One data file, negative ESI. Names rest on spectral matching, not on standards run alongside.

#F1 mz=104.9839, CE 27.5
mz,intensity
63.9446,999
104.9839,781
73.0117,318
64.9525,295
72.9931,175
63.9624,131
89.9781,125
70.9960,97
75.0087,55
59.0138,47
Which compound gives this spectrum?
Ion C3H5S2-, likely [M-H]- of C3H6S2; structure open. (p = 0.99).
Structure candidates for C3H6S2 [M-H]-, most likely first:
  3-methyldithietane, CC1CSS1 (0.18)
  1-(disulfanyl)prop-1-ene, CC=CSS (0.08)
  3,3-dimethyldithiirane, CC1(C)SS1 (0.05)
  3-ethyldithiirane, CCC1SS1 (0.04)
  none of these (0.65)
Assigned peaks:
  m/z 104.9839 precursor
  m/z 73.0117 C3H5S- (loss of S)
  m/z 70.9960 C3H3S- (loss of H2S)
  m/z 64.9525 HS2- (loss of C3H4)

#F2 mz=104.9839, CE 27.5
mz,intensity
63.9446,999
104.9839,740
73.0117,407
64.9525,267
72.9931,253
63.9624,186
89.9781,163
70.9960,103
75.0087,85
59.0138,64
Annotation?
Ion C3H5S2-, likely [M-H]- of C3H6S2; structure open. (p = 0.99).
Structure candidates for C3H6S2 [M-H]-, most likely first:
  3-methyldithietane, CC1CSS1 (0.18)
  1-(disulfanyl)prop-1-ene, CC=CSS (0.08)
  3,3-dimethyldithiirane, CC1(C)SS1 (0.05)
  3-ethyldithiirane, CCC1SS1 (0.04)
  none of these (0.65)
Assigned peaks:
  m/z 104.9839 precursor
  m/z 73.0117 C3H5S- (loss of S)
  m/z 70.9960 C3H3S- (loss of H2S)
  m/z 64.9525 HS2- (loss of C3H4)

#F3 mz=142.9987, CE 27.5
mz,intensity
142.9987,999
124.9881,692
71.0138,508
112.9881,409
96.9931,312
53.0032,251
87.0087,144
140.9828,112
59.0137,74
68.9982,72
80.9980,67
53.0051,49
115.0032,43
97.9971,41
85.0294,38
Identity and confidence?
Ion formula C5H3O5-; adduct and structure open. (p = 1.00).
Assigned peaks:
  m/z 142.9987 precursor
  m/z 115.0032 C4H3O4- (loss of CO)
  m/z 112.9881 C4HO4- (loss of CH2O)
  m/z 96.9931 C4HO3- (loss of CH2O2)
  m/z 87.0087 C3H3O3- (loss of C2O2)
  m/z 80.9980 C4HO2- (loss of CH2O3)
  m/z 71.0138 C3H3O2- (loss of C2O3)
  m/z 68.9982 C3HO2- (loss of C2H2O3)
  m/z 59.0137 C2H3O2- (loss of C3O3)
  m/z 53.0032 C3HO- (loss of C2H2O4)

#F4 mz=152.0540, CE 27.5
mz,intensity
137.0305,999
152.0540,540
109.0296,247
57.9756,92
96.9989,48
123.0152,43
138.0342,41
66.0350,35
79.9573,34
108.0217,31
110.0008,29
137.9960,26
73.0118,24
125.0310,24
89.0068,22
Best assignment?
Ion C8H10NS-, likely [M-H]- of C8H11NS; structure open. (p = 0.97).
Assigned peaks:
  m/z 152.0540 precursor
  m/z 137.0305 C7H7NS-•
  m/z 57.9756 CNS- (loss of C7H10)

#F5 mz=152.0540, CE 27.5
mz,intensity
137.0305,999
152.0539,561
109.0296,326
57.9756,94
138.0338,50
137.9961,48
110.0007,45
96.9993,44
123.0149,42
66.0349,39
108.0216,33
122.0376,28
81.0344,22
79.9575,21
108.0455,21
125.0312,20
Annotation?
Ion C8H10NS-, likely [M-H]- of C8H11NS; structure open. (p = 0.97).
Assigned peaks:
  m/z 152.0539 precursor
  m/z 137.0305 C7H7NS-•
  m/z 57.9756 CNS- (loss of C7H10)

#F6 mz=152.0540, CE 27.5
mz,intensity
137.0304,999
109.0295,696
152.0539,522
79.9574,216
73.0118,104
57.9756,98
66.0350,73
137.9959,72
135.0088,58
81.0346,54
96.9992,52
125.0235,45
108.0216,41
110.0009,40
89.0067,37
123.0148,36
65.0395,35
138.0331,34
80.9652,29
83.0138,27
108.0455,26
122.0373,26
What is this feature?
Ion C8H10NS-, likely [M-H]- of C8H11NS; structure open. (p = 0.96).
Assigned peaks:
  m/z 152.0539 precursor
  m/z 137.0304 C7H7NS-•
  m/z 73.0118 C3H5S- (loss of C5H5N)
  m/z 66.0350 C4H4N- (loss of C4H6S)
  m/z 57.9756 CNS- (loss of C7H10)

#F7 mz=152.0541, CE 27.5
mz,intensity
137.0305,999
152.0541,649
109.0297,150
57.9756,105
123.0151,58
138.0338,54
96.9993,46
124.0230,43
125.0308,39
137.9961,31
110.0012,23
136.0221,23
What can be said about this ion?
Ion C8H10NS-, likely [M-H]- of C8H11NS; structure open. (p = 0.97).
Assigned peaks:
  m/z 152.0541 precursor
  m/z 137.0305 C7H7NS-•
  m/z 124.0230 C6H6NS- (loss of C2H4)
  m/z 57.9756 CNS- (loss of C7H10)

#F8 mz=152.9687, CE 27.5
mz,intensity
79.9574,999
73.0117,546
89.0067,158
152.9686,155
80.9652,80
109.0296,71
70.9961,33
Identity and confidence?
Ion C3H5O3S2-, likely [M-H]- of C3H6O3S2; structure open. (p = 0.99).
Structure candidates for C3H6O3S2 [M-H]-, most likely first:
  Propenyl thiosulfate, CC=CSS(=O)(=O)O (0.42)
  1-sulfanylprop-1-ene-1-sulfonic acid, CC=C(S)S(=O)(=O)O (0.04)
  none of these (0.54)
Assigned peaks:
  m/z 152.9686 precursor
  m/z 89.0067 C3H5OS- (loss of O2S)
  m/z 80.9652 HO3S- (loss of C3H4S)
  m/z 73.0117 C3H5S- (loss of SO3)

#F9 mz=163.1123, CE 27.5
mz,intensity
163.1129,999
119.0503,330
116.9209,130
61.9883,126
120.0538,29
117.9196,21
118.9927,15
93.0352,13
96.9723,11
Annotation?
Ion formula C11H15O-; adduct and structure open. (p = 0.91).
Assigned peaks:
  m/z 163.1129 precursor
  m/z 119.0503 C8H7O- (loss of C3H8)

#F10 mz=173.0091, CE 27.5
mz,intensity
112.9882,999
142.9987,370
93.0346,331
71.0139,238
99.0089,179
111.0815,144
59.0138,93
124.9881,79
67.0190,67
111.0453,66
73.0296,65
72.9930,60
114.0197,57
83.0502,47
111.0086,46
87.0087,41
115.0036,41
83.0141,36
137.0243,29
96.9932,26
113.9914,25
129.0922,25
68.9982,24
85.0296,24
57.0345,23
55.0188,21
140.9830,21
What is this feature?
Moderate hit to Dehydroascorbic acid, O=C1OC(C(O)CO)C(=O)C1=O; C6H6O6 as [M-H]-. The formula is firmer than the structure. Belongs to Lactones.
Assigned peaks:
  m/z 142.9987 C5H3O5- (loss of CH2O)
  m/z 115.0036 C4H3O4- (loss of C2H2O2)
  m/z 112.9882 C4HO4- (loss of C2H4O2)
  m/z 111.0086 C5H3O3- (loss of CH2O3)
  m/z 99.0089 C4H3O3- (loss of C2H2O3)
  m/z 96.9932 C4HO3- (loss of C2H4O3)
  m/z 87.0087 C3H3O3- (loss of C3H2O3)
  m/z 85.0296 C4H5O2- (loss of C2O4)
  m/z 83.0141 C4H3O2- (loss of C2H2O4)
  m/z 73.0296 C3H5O2- (loss of C3O4)
  m/z 72.9930 C2HO3-
  m/z 71.0139 C3H3O2-
  m/z 68.9982 C3HO2-
  m/z 67.0190 C4H3O-
  m/z 59.0138 C2H3O2-
  m/z 57.0345 C3H5O-
  m/z 55.0188 C3H3O-

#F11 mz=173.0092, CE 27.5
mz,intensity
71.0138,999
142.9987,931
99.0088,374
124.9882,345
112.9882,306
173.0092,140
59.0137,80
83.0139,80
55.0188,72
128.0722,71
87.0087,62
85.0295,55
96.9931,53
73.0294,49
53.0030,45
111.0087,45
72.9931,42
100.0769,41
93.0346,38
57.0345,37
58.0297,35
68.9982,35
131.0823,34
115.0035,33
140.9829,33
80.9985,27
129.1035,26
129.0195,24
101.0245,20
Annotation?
Dehydroascorbic acid, C6H6O6, [M-H]-, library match (level 2). SMILES O=C1OC(C(O)CO)C(=O)C1=O. Compound class: Organoheterocyclic compounds > Lactones.
Assigned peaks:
  m/z 173.0092 precursor
  m/z 142.9987 C5H3O5- (loss of CH2O)
  m/z 129.0195 C5H5O4- (loss of CO2)
  m/z 115.0035 C4H3O4- (loss of C2H2O2)
  m/z 112.9882 C4HO4- (*C1OC(=O)C(=O)C1=O)
  m/z 111.0087 C5H3O3- (loss of CH2O3)
  m/z 99.0088 C4H3O3- (loss of C2H2O3)
  m/z 96.9931 C4HO3- (loss of C2H4O3)
  m/z 87.0087 C3H3O3- (loss of C3H2O3)
  m/z 85.0295 C4H5O2- (loss of C2O4)
  m/z 83.0139 C4H3O2- (loss of C2H2O4)
  m/z 80.9985 C4HO2- (loss of C2H4O4)
  m/z 73.0294 C3H5O2- (loss of C3O4)
  m/z 72.9931 C2HO3-
  m/z 71.0138 C3H3O2-
  m/z 68.9982 C3HO2-
  m/z 59.0137 C2H3O2- acetate or sugar cross-ring ion
  m/z 57.0345 C3H5O-
  m/z 55.0188 C3H3O-
  m/z 53.0030 C3HO-

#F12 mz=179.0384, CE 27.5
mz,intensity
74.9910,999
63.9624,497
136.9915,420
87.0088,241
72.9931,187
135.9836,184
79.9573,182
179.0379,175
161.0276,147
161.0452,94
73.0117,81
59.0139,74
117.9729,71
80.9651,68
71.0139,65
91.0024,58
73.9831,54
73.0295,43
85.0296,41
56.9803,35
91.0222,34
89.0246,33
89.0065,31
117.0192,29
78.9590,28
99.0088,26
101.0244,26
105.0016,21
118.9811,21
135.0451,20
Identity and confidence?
Ion formula C6H11O4S-; adduct and structure open. (p = 1.00).
Assigned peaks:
  m/z 179.0379 precursor
  m/z 161.0276 C6H9O3S- (loss of H2O)
  m/z 136.9915 C3H5O4S- (loss of C3H6)
  m/z 87.0088 C3H3O3- (loss of C3H8OS)
  m/z 85.0296 C4H5O2- (loss of C2H6O2S)
  m/z 80.9651 HO3S- (loss of C6H10O)
  m/z 74.9910 C2H3OS-
  m/z 73.0295 C3H5O2-
  m/z 73.0117 C3H5S-
  m/z 72.9931 C2HO3-
  m/z 71.0139 C3H3O2-
  m/z 59.0139 C2H3O2-

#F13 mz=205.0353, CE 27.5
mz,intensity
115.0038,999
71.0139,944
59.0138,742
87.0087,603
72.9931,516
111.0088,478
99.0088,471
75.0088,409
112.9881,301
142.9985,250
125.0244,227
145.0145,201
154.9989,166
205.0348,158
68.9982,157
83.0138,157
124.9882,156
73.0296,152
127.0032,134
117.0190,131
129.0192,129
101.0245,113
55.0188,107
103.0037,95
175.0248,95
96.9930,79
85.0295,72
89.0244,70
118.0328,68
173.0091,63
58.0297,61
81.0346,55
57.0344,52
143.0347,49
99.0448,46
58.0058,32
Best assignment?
Ion formula C7H9O7-; adduct and structure open. (p = 1.00).
Assigned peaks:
  m/z 205.0348 precursor
  m/z 175.0248 C6H7O6- (loss of CH2O)
  m/z 173.0091 C6H5O6- (loss of CH4O)
  m/z 145.0145 C5H5O5- (loss of C2H4O2)
  m/z 143.0347 C6H7O4- (loss of CH2O3)
  m/z 142.9985 C5H3O5- (loss of C2H6O2)
  m/z 129.0192 C5H5O4- (loss of C2H4O3)
  m/z 127.0032 C5H3O4- (loss of C2H6O3)
  m/z 125.0244 C6H5O3- (loss of CH4O4)
  m/z 117.0190 C4H5O4- (loss of C3H4O3)
  m/z 115.0038 C4H3O4- (loss of C3H6O3)
  m/z 112.9881 C4HO4- (loss of C3H8O3)
  m/z 111.0088 C5H3O3- (loss of C2H6O4)
  m/z 103.0037 C3H3O4-
  m/z 101.0245 C4H5O3-
  m/z 99.0448 C5H7O2-
  m/z 99.0088 C4H3O3-
  m/z 96.9930 C4HO3-
  m/z 89.0244 C3H5O3-
  m/z 87.0087 C3H3O3-
  m/z 85.0295 C4H5O2-
  m/z 83.0138 C4H3O2-
  m/z 81.0346 C5H5O-
  m/z 75.0088 C2H3O3-
  m/z 73.0296 C3H5O2-
  m/z 72.9931 C2HO3-
  m/z 71.0139 C3H3O2-
  m/z 68.9982 C3HO2-
  m/z 59.0138 C2H3O2-
  m/z 57.0344 C3H5O-
  m/z 55.0188 C3H3O-

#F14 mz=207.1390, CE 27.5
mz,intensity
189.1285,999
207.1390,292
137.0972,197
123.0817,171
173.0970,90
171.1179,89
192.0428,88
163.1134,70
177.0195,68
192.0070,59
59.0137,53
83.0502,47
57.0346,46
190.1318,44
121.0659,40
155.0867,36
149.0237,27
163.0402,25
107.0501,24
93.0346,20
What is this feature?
Ion formula C13H19O2-; adduct and structure open. (p = 1.00).
Assigned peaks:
  m/z 207.1390 precursor
  m/z 189.1285 C13H17O- (loss of H2O)
  m/z 173.0970 C12H13O- (loss of CH6O)
  m/z 171.1179 C13H15- (loss of 2 H2O)
  m/z 163.1134 C11H15O- (loss of C2H4O)
  m/z 137.0972 C9H13O- (loss of C4H6O)
  m/z 123.0817 C8H11O- (loss of C5H8O)
  m/z 121.0659 C8H9O- (loss of C5H10O)
  m/z 83.0502 C5H7O-
  m/z 59.0137 C2H3O2-
  m/z 57.0346 C3H5O-

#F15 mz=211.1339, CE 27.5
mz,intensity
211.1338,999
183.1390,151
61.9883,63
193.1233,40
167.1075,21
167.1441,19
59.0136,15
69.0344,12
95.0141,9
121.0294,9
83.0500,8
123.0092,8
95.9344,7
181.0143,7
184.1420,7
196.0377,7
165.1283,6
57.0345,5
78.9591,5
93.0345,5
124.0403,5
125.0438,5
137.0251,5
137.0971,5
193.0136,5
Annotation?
Ion formula C12H19O3-; adduct and structure open. Class: Fatty Acyls. (p = 1.00).
Assigned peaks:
  m/z 211.1338 precursor
  m/z 193.1233 C12H17O2- (loss of H2O)
  m/z 183.1390 C11H19O2- (loss of CO)
  m/z 167.1441 C11H19O- (loss of CO2)
  m/z 167.1075 C10H15O2- (loss of C2H4O)
  m/z 95.0141 C5H3O2-
  m/z 83.0500 C5H7O-
  m/z 69.0344 C4H5O-
  m/z 59.0136 C2H3O2-

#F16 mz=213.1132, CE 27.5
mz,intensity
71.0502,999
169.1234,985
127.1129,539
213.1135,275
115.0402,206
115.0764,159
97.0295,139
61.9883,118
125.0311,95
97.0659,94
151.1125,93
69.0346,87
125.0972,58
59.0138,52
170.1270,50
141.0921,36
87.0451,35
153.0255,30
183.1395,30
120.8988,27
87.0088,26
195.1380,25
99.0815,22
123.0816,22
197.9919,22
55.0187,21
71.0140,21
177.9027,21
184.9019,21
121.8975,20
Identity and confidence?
Ion formula C11H17O4-; adduct and structure open. (p = 1.00).
Assigned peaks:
  m/z 213.1135 precursor
  m/z 169.1234 C10H17O2- (loss of CO2)
  m/z 151.1125 C10H15O- (loss of CH2O3)
  m/z 127.1129 C8H15O- (loss of C3H2O3)
  m/z 125.0972 C8H13O- (loss of C3H4O3)
  m/z 115.0764 C6H11O2- (loss of C5H6O2)
  m/z 115.0402 C5H7O3- (loss of C6H10O)
  m/z 97.0659 C6H9O-
  m/z 97.0295 C5H5O2-
  m/z 71.0502 C4H7O-
  m/z 69.0346 C4H5O-
  m/z 59.0138 C2H3O2-

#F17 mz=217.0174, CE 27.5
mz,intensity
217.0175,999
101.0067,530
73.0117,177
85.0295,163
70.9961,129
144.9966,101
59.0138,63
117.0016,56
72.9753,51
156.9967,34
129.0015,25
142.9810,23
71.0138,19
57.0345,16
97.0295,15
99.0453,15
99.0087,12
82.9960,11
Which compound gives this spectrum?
Ion formula C8H9O5S-; adduct and structure open. (p = 0.98).
Assigned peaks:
  m/z 217.0175 precursor
  m/z 156.9967 C6H5O3S- (loss of C2H4O2)
  m/z 144.9966 C5H5O3S- (loss of C3H4O2)
  m/z 142.9810 C5H3O3S- (loss of C3H6O2)
  m/z 129.0015 C5H5O2S- (loss of C3H4O3)
  m/z 117.0016 C4H5O2S-
  m/z 101.0067 C4H5OS-
  m/z 85.0295 C4H5O2-
  m/z 73.0117 C3H5S-
  m/z 72.9753 C2HOS-
  m/z 70.9961 C3H3S-
  m/z 59.0138 C2H3O2-

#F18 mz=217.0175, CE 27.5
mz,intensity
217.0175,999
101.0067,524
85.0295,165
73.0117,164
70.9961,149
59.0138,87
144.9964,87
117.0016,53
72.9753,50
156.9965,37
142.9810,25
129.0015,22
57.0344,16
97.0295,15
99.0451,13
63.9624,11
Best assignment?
Ion formula C8H9O5S-; adduct and structure open. (p = 0.98).
Assigned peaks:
  m/z 217.0175 precursor
  m/z 156.9965 C6H5O3S- (loss of C2H4O2)
  m/z 144.9964 C5H5O3S- (loss of C3H4O2)
  m/z 142.9810 C5H3O3S- (loss of C3H6O2)
  m/z 129.0015 C5H5O2S- (loss of C3H4O3)
  m/z 117.0016 C4H5O2S-
  m/z 101.0067 C4H5OS-
  m/z 85.0295 C4H5O2-
  m/z 73.0117 C3H5S-
  m/z 72.9753 C2HOS-
  m/z 70.9961 C3H3S-
  m/z 59.0138 C2H3O2-

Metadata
Species named by the depositors: Allium macrostemon
MS platform: Q Exactive
Project: Reference metabolome of Allium macrostemon, several tissues, redundant spectra removed
